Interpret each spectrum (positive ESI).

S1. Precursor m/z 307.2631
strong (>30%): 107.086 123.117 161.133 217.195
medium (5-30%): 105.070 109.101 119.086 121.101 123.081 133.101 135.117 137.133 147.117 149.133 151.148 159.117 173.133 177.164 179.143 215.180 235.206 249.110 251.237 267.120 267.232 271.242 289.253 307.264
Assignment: Composition C20H35O2+; not identified further. (p = 1.00). RT 451 s.
Annotated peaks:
  m/z 307.264 C20H35O2+ (precursor)
  m/z 289.253 C20H33O+ (loss of H2O)
  m/z 271.242 C20H31+ (loss of 2 H2O)
  m/z 267.232 C17H31O2+ (loss of C3H4)
  m/z 251.237 C17H31O+ (loss of C3H4O)
  m/z 235.206 C16H27O+ (loss of C4H8O)
  m/z 217.195 C16H25+ (loss of C4H10O2)
  m/z 179.143 C12H19O+
  m/z 177.164 C13H21+
  m/z 161.133 C12H17+
  m/z 159.117 C12H15+
  m/z 151.148 C11H19+
  m/z 149.133 C11H17+
  m/z 147.117 C11H15+
  m/z 137.133 C10H17+
  m/z 135.117 C10H15+
  m/z 133.101 C10H13+
  m/z 123.117 C9H15+
  m/z 123.081 C8H11O+
  m/z 121.101 C9H13+
  m/z 119.086 C9H11+
  m/z 109.101 C8H13+
  m/z 107.086 C8H11+
  m/z 105.070 C8H9+

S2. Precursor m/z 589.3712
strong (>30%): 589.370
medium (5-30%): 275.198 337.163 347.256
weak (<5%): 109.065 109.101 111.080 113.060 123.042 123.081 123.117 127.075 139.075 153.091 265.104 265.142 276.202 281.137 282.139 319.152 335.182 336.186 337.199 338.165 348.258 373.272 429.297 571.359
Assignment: Likely formula C32H54O8 ([M+Na]+, ion C32H54NaO8+). (p = 0.98). RT 452 s.
Annotated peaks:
  m/z 589.370 C32H54NaO8+ (precursor)
  m/z 571.359 C32H52NaO7+ (loss of H2O)
  m/z 429.297 C25H42NaO4+
  m/z 373.272 C22H38NaO3+
  m/z 347.256 C20H36NaO3+
  m/z 337.199 C17H30NaO5+
  m/z 337.163 C16H26NaO6+
  m/z 335.182 C17H28NaO5+
  m/z 319.152 C16H24NaO5+
  m/z 281.137 C13H22NaO5+
  m/z 275.198 C16H28NaO2+
  m/z 265.142 C13H22NaO4+
  m/z 265.104 C12H18NaO5+
  m/z 153.091 C9H13O2+
  m/z 139.075 C8H11O2+
  m/z 127.075 C7H11O2+
  m/z 123.117 C9H15+
  m/z 123.081 C8H11O+
  m/z 123.042 C5H8NaO2+
  m/z 113.060 C6H9O2+
  m/z 111.080 C7H11O+
  m/z 109.101 C8H13+
  m/z 109.065 C7H9O+

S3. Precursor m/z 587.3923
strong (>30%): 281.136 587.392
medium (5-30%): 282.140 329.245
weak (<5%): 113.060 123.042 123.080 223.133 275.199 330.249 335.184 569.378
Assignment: Composition C33H56NaO7+; not identified further. Another ion of the same compound would help confirm this. (p = 0.94). RT 453 s.
Annotated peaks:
  m/z 587.392 C33H56NaO7+ (precursor)
  m/z 329.245 C20H34NaO2+
  m/z 281.136 C13H22NaO5+
  m/z 223.133 C13H19O3+

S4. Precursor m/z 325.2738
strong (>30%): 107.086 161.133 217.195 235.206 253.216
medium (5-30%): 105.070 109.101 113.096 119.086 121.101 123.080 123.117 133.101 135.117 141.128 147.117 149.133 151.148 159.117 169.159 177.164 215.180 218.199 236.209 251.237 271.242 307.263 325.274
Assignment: Composition C20H37O3+; not identified further. (p = 0.99). RT 454 s.
Annotated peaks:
  m/z 325.274 C20H37O3+ (precursor)
  m/z 307.263 C20H35O2+ (loss of H2O)
  m/z 271.242 C20H31+ (loss of 3 H2O)
  m/z 253.216 C16H29O2+ (loss of C4H8O)
  m/z 251.237 C17H31O+ (loss of C3H6O2)
  m/z 235.206 C16H27O+ (loss of C4H10O2)
  m/z 177.164 C13H21+
  m/z 169.159 C11H21O+
  m/z 161.133 C12H17+
  m/z 159.117 C12H15+
  m/z 151.148 C11H19+
  m/z 149.133 C11H17+
  m/z 147.117 C11H15+
  m/z 141.128 C9H17O+
  m/z 135.117 C10H15+
  m/z 133.101 C10H13+
  m/z 123.117 C9H15+
  m/z 123.080 C8H11O+
  m/z 121.101 C9H13+
  m/z 119.086 C9H11+
  m/z 113.096 C7H13O+
  m/z 109.101 C8H13+
  m/z 107.086 C8H11+
  m/z 105.070 C8H9+

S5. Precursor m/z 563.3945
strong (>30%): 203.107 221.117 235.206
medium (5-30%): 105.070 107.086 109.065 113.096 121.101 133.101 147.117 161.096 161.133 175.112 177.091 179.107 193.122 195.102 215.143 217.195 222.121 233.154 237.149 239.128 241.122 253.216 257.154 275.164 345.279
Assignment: Composition C33H55O7+; not identified further. (p = 0.97). RT 454 s.
Annotated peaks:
  m/z 345.279 C23H37O2+
  m/z 275.164 C17H23O3+
  m/z 257.154 C17H21O2+
  m/z 253.216 C16H29O2+
  m/z 241.122 C16H17O2+
  m/z 239.128 C13H19O4+
  m/z 237.149 C14H21O3+
  m/z 235.206 C16H27O+
  m/z 233.154 C15H21O2+
  m/z 221.117 C13H17O3+
  m/z 217.195 C16H25+
  m/z 215.143 C15H19O+
  m/z 203.107 C13H15O2+
  m/z 195.102 C11H15O3+
  m/z 193.122 C12H17O2+
  m/z 179.107 C11H15O2+
  m/z 177.091 C11H13O2+
  m/z 175.112 C12H15O+
  m/z 161.133 C12H17+
  m/z 161.096 C11H13O+
  m/z 147.117 C11H15+
  m/z 133.101 C10H13+
  m/z 121.101 C9H13+
  m/z 113.096 C7H13O+
  m/z 109.065 C7H9O+
  m/z 107.086 C8H11+
  m/z 105.070 C8H9+

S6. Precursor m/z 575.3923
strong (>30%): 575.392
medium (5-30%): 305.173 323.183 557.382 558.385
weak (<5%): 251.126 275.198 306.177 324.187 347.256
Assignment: Likely formula C32H56O7 ([M+Na]+, ion C32H56NaO7+). (p = 0.99). RT 456 s.
Annotated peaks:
  m/z 575.392 C32H56NaO7+ (precursor)
  m/z 557.382 C32H54NaO6+ (loss of H2O)
  m/z 347.256 C20H36NaO3+
  m/z 323.183 C16H28NaO5+
  m/z 305.173 C16H26NaO4+
  m/z 275.198 C16H28NaO2+
  m/z 251.126 C12H20NaO4+

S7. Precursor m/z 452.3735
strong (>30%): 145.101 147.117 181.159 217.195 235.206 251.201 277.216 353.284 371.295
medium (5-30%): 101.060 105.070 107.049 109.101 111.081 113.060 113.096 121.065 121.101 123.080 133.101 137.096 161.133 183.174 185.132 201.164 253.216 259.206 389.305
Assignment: Ion formula probably C27H50NO4+. (p = 0.59). RT 457 s.
Annotated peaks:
  m/z 389.305 C25H41O3+ (loss of C2H9NO)
  m/z 371.295 C25H39O2+ (loss of C2H11NO2)
  m/z 353.284 C25H37O+ (loss of C2H13NO3)
  m/z 277.216 C18H29O2+
  m/z 253.216 C16H29O2+
  m/z 251.201 C16H27O2+
  m/z 235.206 C16H27O+
  m/z 217.195 C16H25+
  m/z 201.164 C15H21+
  m/z 185.132 C14H17+
  m/z 183.174 C12H23O+
  m/z 181.159 C12H21O+
  m/z 161.133 C12H17+
  m/z 147.117 C11H15+
  m/z 145.101 C11H13+
  m/z 137.096 C9H13O+
  m/z 133.101 C10H13+
  m/z 123.080 C8H11O+
  m/z 121.101 C9H13+
  m/z 121.065 C8H9O+
  m/z 113.096 C7H13O+
  m/z 113.060 C6H9O2+
  m/z 111.081 C7H11O+
  m/z 109.101 C8H13+
  m/z 107.049 C7H7O+
  m/z 105.070 C8H9+
  m/z 101.060 C5H9O2+

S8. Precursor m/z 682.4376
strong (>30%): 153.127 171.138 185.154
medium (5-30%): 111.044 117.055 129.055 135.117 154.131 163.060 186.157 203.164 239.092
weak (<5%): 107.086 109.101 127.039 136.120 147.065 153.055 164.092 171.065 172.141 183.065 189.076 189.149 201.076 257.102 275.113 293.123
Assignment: Likely formula C33H60O13 ([M+NH4]+, ion C33H64NO13+). (p = 1.00). RT 458 s.
Annotated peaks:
  m/z 239.092 C12H15O5+
  m/z 203.164 C11H23O3+
  m/z 185.154 C11H21O2+
  m/z 171.138 C10H19O2+
  m/z 163.060 C6H11O5+
  m/z 153.127 C10H17O+
  m/z 135.117 C10H15+
  m/z 129.055 C6H9O3+
  m/z 117.055 C5H9O3+
  m/z 111.044 C6H7O2+

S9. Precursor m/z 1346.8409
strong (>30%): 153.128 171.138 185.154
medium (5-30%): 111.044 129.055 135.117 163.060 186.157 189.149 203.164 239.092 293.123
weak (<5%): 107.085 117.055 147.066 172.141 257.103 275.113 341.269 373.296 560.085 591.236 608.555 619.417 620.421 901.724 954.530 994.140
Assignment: Likely formula C33H60O13 ([2M+NH4]+, ion C66H124NO26+). Another ion of the same compound would help confirm this. (p = 0.92). RT 459 s.
Annotated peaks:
  m/z 293.123 C12H21O8+
  m/z 239.092 C12H15O5+
  m/z 203.164 C11H23O3+
  m/z 189.149 C10H21O3+
  m/z 185.154 C11H21O2+
  m/z 171.138 C10H19O2+
  m/z 163.060 C6H11O5+
  m/z 153.128 C10H17O+
  m/z 135.117 C10H15+
  m/z 129.055 C6H9O3+
  m/z 111.044 C6H7O2+

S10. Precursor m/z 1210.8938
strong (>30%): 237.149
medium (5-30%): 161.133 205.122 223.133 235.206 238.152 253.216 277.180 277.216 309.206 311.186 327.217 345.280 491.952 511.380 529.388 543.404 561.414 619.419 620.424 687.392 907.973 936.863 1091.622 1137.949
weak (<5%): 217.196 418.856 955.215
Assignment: No annotation. RT 460 s.

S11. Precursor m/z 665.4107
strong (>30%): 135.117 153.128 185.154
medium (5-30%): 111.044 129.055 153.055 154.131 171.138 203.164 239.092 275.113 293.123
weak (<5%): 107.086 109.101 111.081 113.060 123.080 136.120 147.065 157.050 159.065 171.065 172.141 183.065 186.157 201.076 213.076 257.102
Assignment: Composition C33H61O13+; not identified further. (p = 1.00). RT 462 s.
Annotated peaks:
  m/z 293.123 C12H21O8+
  m/z 275.113 C12H19O7+
  m/z 257.102 C12H17O6+
  m/z 239.092 C12H15O5+
  m/z 203.164 C11H23O3+
  m/z 201.076 C9H13O5+
  m/z 185.154 C11H21O2+
  m/z 171.138 C10H19O2+
  m/z 153.128 C10H17O+
  m/z 153.055 C8H9O3+
  m/z 147.065 C6H11O4+
  m/z 135.117 C10H15+
  m/z 129.055 C6H9O3+
  m/z 111.044 C6H7O2+

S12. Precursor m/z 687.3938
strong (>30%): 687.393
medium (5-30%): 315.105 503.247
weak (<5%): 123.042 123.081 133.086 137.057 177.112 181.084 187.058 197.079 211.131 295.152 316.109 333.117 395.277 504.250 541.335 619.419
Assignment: Likely formula C33H60O13 ([M+Na]+, ion C33H60NaO13+). (p = 0.97). RT 463 s.
Annotated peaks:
  m/z 687.393 C33H60NaO13+ (precursor)
  m/z 541.335 C27H50NaO9+
  m/z 503.247 C22H40NaO11+
  m/z 395.277 C21H40NaO5+
  m/z 333.117 C12H22NaO9+
  m/z 315.105 C12H20NaO8+
  m/z 295.152 C14H24NaO5+
  m/z 211.131 C10H20NaO3+
  m/z 197.079 C8H14NaO4+
  m/z 187.058 C6H12NaO5+
  m/z 181.084 C8H14NaO3+
  m/z 177.112 C8H17O4+
  m/z 137.057 C6H10NaO2+
  m/z 133.086 C6H13O3+
  m/z 123.081 C8H11O+
  m/z 123.042 C5H8NaO2+
Structure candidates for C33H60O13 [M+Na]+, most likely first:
  CCCCCCCCC(CC(=O)O)OC(=O)CC(CCCCCCC)OC1OC(C)C(O)C(O)C1OC1OC(C)C(O)C(O)C1O (in silico) (0.14)
  CCCCCCCC(CC(=O)OC)OC(=O)CC(CCCCCCC)OC1OC(C)C(O)C(O)C1OC1OC(C)C(O)C(O)C1O (in silico) (0.05)
  none of these (0.81)

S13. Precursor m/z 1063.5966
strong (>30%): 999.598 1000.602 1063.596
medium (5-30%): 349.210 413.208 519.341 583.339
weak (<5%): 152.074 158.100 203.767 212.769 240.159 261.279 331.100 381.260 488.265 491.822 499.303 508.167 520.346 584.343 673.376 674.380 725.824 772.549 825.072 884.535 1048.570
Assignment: No annotation. RT 465 s.

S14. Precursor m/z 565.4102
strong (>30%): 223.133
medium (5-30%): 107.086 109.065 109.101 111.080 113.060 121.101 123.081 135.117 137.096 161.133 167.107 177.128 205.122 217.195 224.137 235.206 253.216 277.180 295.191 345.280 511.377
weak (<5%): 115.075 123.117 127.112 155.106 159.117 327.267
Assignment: Composition C33H57O7+; not identified further. (p = 0.93). RT 468 s.
Annotated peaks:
  m/z 511.377 C33H51O4+ (loss of 3 H2O)
  m/z 345.280 C23H37O2+
  m/z 327.267 C23H35O+
  m/z 295.191 C17H27O4+
  m/z 277.180 C17H25O3+
  m/z 253.216 C16H29O2+
  m/z 235.206 C16H27O+
  m/z 223.133 C13H19O3+
  m/z 217.195 C16H25+
  m/z 205.122 C13H17O2+
  m/z 177.128 C12H17O+
  m/z 167.107 C10H15O2+
  m/z 161.133 C12H17+
  m/z 159.117 C12H15+
  m/z 155.106 C9H15O2+
  m/z 137.096 C9H13O+
  m/z 135.117 C10H15+
  m/z 127.112 C8H15O+
  m/z 123.117 C9H15+
  m/z 123.081 C8H11O+
  m/z 121.101 C9H13+
  m/z 115.075 C6H11O2+
  m/z 113.060 C6H9O2+
  m/z 111.080 C7H11O+
  m/z 109.101 C8H13+
  m/z 109.065 C7H9O+
  m/z 107.086 C8H11+

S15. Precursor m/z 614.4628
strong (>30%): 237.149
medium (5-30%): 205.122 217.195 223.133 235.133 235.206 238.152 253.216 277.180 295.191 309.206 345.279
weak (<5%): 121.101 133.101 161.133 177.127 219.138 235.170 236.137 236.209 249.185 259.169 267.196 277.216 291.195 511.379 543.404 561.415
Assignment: Likely formula C34H60O8 ([M+NH4]+, ion C34H64NO8+). (p = 0.92). RT 474 s.
Annotated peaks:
  m/z 561.415 C34H57O6+ (loss of 2 H2O + NH3)
  m/z 511.379 C33H51O4+
  m/z 309.206 C18H29O4+
  m/z 295.191 C17H27O4+
  m/z 277.180 C17H25O3+
  m/z 259.169 C17H23O2+
  m/z 253.216 C16H29O2+
  m/z 249.185 C16H25O2+
  m/z 237.149 C14H21O3+
  m/z 235.206 C16H27O+
  m/z 235.133 C14H19O3+
  m/z 223.133 C13H19O3+
  m/z 217.195 C16H25+
  m/z 205.122 C13H17O2+
  m/z 177.127 C12H17O+

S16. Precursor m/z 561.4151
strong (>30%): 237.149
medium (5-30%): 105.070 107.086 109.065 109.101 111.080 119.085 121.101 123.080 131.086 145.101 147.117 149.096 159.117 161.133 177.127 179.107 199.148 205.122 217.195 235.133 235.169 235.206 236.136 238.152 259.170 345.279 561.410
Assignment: Composition C34H57O6+; not identified further. (p = 0.96). RT 474 s.
Annotated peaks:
  m/z 561.410 C34H57O6+ (precursor)
  m/z 345.279 C23H37O2+
  m/z 259.170 C17H23O2+
  m/z 237.149 C14H21O3+
  m/z 235.206 C16H27O+
  m/z 235.169 C15H23O2+
  m/z 235.133 C14H19O3+
  m/z 217.195 C16H25+
  m/z 205.122 C13H17O2+
  m/z 199.148 C15H19+
  m/z 179.107 C11H15O2+
  m/z 177.127 C12H17O+
  m/z 161.133 C12H17+
  m/z 159.117 C12H15+
  m/z 149.096 C10H13O+
  m/z 147.117 C11H15+
  m/z 145.101 C11H13+
  m/z 131.086 C10H11+
  m/z 123.080 C8H11O+
  m/z 121.101 C9H13+
  m/z 119.085 C9H11+
  m/z 111.080 C7H11O+
  m/z 109.101 C8H13+
  m/z 109.065 C7H9O+
  m/z 107.086 C8H11+
  m/z 105.070 C8H9+

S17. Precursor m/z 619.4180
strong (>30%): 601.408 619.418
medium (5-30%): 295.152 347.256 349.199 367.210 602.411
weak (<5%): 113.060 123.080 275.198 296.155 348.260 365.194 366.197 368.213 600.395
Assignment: Likely formula C34H60O8 ([M+Na]+, ion C34H60NaO8+). (p = 0.92). RT 476 s.
Annotated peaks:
  m/z 619.418 C34H60NaO8+ (precursor)
  m/z 601.408 C34H58NaO7+ (loss of H2O)
  m/z 367.210 C18H32NaO6+
  m/z 349.199 C18H30NaO5+
  m/z 347.256 C20H36NaO3+
  m/z 295.152 C14H24NaO5+
  m/z 275.198 C16H28NaO2+

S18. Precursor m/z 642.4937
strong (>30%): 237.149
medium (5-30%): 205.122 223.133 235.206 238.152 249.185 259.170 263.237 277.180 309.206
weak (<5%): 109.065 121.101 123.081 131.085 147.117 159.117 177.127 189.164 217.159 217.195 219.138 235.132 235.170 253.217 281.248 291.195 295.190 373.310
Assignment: Likely formula C36H64O8 ([M+NH4]+, ion C36H68NO8+). (p = 0.91). RT 476 s.
Annotated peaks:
  m/z 309.206 C18H29O4+
  m/z 295.190 C17H27O4+
  m/z 277.180 C17H25O3+
  m/z 263.237 C18H31O+
  m/z 259.170 C17H23O2+
  m/z 253.217 C16H29O2+
  m/z 249.185 C16H25O2+
  m/z 237.149 C14H21O3+
  m/z 235.206 C16H27O+
  m/z 235.170 C15H23O2+
  m/z 235.132 C14H19O3+
  m/z 223.133 C13H19O3+
  m/z 205.122 C13H17O2+
  m/z 177.127 C12H17O+

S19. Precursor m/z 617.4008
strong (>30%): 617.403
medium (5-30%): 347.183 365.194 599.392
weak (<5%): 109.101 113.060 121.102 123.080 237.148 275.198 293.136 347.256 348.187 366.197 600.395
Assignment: Likely formula C34H58O8 ([M+Na]+, ion C34H58NaO8+). (p = 0.91). RT 477 s.
Annotated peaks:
  m/z 617.403 C34H58NaO8+ (precursor)
  m/z 599.392 C34H56NaO7+ (loss of H2O)
  m/z 365.194 C18H30NaO6+
  m/z 347.256 C20H36NaO3+
  m/z 347.183 C18H28NaO5+
  m/z 293.136 C14H22NaO5+
  m/z 275.198 C16H28NaO2+
  m/z 237.148 C14H21O3+
  m/z 123.080 C8H11O+
  m/z 113.060 C6H9O2+

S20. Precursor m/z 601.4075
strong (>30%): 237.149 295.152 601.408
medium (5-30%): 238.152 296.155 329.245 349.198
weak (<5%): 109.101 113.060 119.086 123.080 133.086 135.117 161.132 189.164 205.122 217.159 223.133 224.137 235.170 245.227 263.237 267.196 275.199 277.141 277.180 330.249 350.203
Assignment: Composition C34H58NaO7+; not identified further. Another ion of the same compound would help confirm this. (p = 0.92). RT 479 s.
Annotated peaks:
  m/z 601.408 C34H58NaO7+ (precursor)
  m/z 349.198 C18H30NaO5+
  m/z 329.245 C20H34NaO2+
  m/z 295.152 C14H24NaO5+
  m/z 237.149 C14H21O3+
  m/z 223.133 C13H19O3+

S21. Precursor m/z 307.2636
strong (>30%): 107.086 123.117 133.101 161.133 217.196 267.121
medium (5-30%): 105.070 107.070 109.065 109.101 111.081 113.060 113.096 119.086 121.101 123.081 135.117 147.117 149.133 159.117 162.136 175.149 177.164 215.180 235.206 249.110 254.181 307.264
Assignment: Composition C20H35O2+; not identified further. (p = 1.00). RT 486 s.
Annotated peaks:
  m/z 307.264 C20H35O2+ (precursor)
  m/z 235.206 C16H27O+ (loss of C4H8O)
  m/z 217.196 C16H25+ (loss of C4H10O2)
  m/z 177.164 C13H21+
  m/z 175.149 C13H19+
  m/z 161.133 C12H17+
  m/z 159.117 C12H15+
  m/z 149.133 C11H17+
  m/z 147.117 C11H15+
  m/z 135.117 C10H15+
  m/z 133.101 C10H13+
  m/z 123.117 C9H15+
  m/z 123.081 C8H11O+
  m/z 121.101 C9H13+
  m/z 119.086 C9H11+
  m/z 113.096 C7H13O+
  m/z 113.060 C6H9O2+
  m/z 111.081 C7H11O+
  m/z 109.101 C8H13+
  m/z 109.065 C7H9O+
  m/z 107.086 C8H11+
  m/z 105.070 C8H9+

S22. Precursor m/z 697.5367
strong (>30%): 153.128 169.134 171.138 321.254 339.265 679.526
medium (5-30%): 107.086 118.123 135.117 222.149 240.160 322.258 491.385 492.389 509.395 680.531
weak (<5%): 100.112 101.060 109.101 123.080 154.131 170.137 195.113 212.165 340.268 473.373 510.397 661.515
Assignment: Ion formula probably C39H73N2O8+. Another ion of the same compound would help confirm this. (p = 0.88). RT 499 s.
Annotated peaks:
  m/z 679.526 C39H71N2O7+ (loss of H2O)
  m/z 509.395 C29H53N2O5+
  m/z 491.385 C29H51N2O4+
  m/z 339.265 C19H35N2O3+
  m/z 321.254 C19H33N2O2+
  m/z 240.160 C13H22NO3+
  m/z 222.149 C13H20NO2+
  m/z 212.165 C12H22NO2+
  m/z 171.138 C10H19O2+
  m/z 169.134 C9H17N2O+
  m/z 153.128 C10H17O+
  m/z 135.117 C10H15+
  m/z 123.080 C8H11O+
  m/z 118.123 C6H16NO+
  m/z 107.086 C8H11+

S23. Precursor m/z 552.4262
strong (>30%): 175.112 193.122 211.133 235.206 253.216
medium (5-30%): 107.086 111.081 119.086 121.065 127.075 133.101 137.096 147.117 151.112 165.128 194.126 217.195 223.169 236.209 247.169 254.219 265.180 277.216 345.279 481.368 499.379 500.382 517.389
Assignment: Likely formula C32H54O6 ([M+NH4]+, ion C32H58NO6+). (p = 0.99). RT 503 s.
Annotated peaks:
  m/z 517.389 C32H53O5+ (loss of H2O + NH3)
  m/z 499.379 C32H51O4+ (loss of 2 H2O + NH3)
  m/z 481.368 C32H49O3+ (loss of H9NO3)
  m/z 345.279 C23H37O2+
  m/z 277.216 C18H29O2+
  m/z 265.180 C16H25O3+
  m/z 253.216 C16H29O2+
  m/z 247.169 C16H23O2+
  m/z 235.206 C16H27O+
  m/z 223.169 C14H23O2+
  m/z 217.195 C16H25+
  m/z 211.133 C12H19O3+
  m/z 193.122 C12H17O2+
  m/z 175.112 C12H15O+
  m/z 165.128 C11H17O+
  m/z 151.112 C10H15O+
  m/z 147.117 C11H15+
  m/z 137.096 C9H13O+
  m/z 133.101 C10H13+
  m/z 127.075 C7H11O2+
  m/z 121.065 C8H9O+
  m/z 119.086 C9H11+
  m/z 111.081 C7H11O+
  m/z 107.086 C8H11+

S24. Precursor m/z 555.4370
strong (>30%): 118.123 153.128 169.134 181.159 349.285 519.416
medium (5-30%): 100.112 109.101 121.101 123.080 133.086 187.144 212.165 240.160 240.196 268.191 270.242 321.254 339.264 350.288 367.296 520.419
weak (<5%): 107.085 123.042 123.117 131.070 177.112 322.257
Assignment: Likely formula C31H58N2O6 ([M+H]+, ion C31H59N2O6+). Class: Carboxylic acids and derivatives. (p = 0.96). RT 509 s.
Annotated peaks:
  m/z 519.416 C31H55N2O4+ (loss of 2 H2O)
  m/z 367.296 C21H39N2O3+
  m/z 349.285 C21H37N2O2+
  m/z 339.264 C19H35N2O3+
  m/z 321.254 C19H33N2O2+
  m/z 270.242 C16H32NO2+
  m/z 268.191 C15H26NO3+
  m/z 240.196 C14H26NO2+
  m/z 240.160 C13H22NO3+
  m/z 212.165 C12H22NO2+
  m/z 187.144 C9H19N2O2+
  m/z 181.159 C12H21O+
  m/z 169.134 C9H17N2O+
  m/z 153.128 C10H17O+
  m/z 123.080 C8H11O+
  m/z 121.101 C9H13+
  m/z 118.123 C6H16NO+
  m/z 109.101 C8H13+
  m/z 107.085 C8H11+
  m/z 100.112 C6H14N+

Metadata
Sample origin: Variovorax sp. YR750
Acquired on: Q Exactive
Method: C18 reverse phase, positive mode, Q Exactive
Material: culture supernatant
Strain: Variovorax sp. YR750
Medium: R2A
Extract: methanol-water (1:1)
Project: Populus trees 153 microbial isolates
